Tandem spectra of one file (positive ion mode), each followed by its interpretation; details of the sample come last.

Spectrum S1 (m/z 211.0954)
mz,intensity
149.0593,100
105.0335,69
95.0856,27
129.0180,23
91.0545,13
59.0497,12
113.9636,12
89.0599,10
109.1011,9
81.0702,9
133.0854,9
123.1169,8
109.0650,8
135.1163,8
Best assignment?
Likely formula C11H14O4 ([M+H]+, ion C11H15O4+). (p = 0.99). Retention 6.9 min.
Peak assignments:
149.0593: C9H9O2+ (C2H6O2 lost)
129.0180: C5H5O4+ (C6H10 lost)
123.1169: C9H15+ (C2O4 lost)
109.1011: C8H13+ (C3H2O4 lost)
109.0650: C7H9O+ (C4H6O3 lost)
105.0335: C7H5O+ (C4H10O3 lost)
95.0856: C7H11+ (C4H4O4 lost)
91.0545: C7H7+ (C4H8O4 lost)
89.0599: C4H9O2+ (C7H6O2 lost)
81.0702: C6H9+ (C5H6O4 lost)
59.0497: C3H7O+ (C8H8O3 lost)
Chance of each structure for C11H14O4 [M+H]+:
2-(2-Hydroxyethoxy)ethyl benzoate, O=C(OCCOCCO)c1ccccc1 (0.39)
something else (0.61)

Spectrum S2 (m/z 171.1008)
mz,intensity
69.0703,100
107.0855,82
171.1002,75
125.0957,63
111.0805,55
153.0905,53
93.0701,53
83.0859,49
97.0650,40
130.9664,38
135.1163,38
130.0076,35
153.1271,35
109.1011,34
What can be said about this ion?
Likely formula C9H14O3 ([M+H]+, ion C9H15O3+). (p = 0.92). Retention 7.1 min.
Peak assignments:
171.1002: precursor
153.0905: C9H13O2+ (H2O lost)
125.0957: C8H13O+ (CH2O2 lost)
111.0805: C7H11O+ (C2H4O2 lost)
109.1011: C8H13+ (CH2O3 lost)
107.0855: C8H11+ (CH2O2 + H2O lost)
97.0650: C6H9O+ (C3H6O2 lost)
93.0701: C7H9+ (C2H6O3 lost)
83.0859: C6H11+ (C3H4O3 lost)
69.0703: C5H9+ (C4H6O3 lost)
Chance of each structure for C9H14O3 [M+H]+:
4-hydroxybut-2-enyl 2-methylbut-2-enoate, CC=C(C)C(=O)OCC=CCO (0.18)
[(Z)-hex-2-enyl] 2-oxopropanoate, CCCC=CCOC(=O)C(C)=O (0.04)
something else (0.78)

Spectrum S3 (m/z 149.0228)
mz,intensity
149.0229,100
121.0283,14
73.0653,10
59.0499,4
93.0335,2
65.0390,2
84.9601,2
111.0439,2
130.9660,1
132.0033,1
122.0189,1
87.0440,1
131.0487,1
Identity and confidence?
Composition C8H5O3+; not identified further. (p = 0.99). Retention 5.9 min.
Peak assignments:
149.0229: precursor
121.0283: C7H5O2+ (CO lost)
93.0335: C6H5O+ (C2O2 lost)
65.0390: C5H5+ (C3O3 lost)

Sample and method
Listed for the study as a whole: Bacteria, Fungi
Instrument: Q Exactive Plus
Preparation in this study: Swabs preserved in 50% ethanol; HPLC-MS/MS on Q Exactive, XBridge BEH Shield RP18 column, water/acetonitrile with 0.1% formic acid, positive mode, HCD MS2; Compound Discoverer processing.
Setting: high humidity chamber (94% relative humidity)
Material: building material coupon swab
Study: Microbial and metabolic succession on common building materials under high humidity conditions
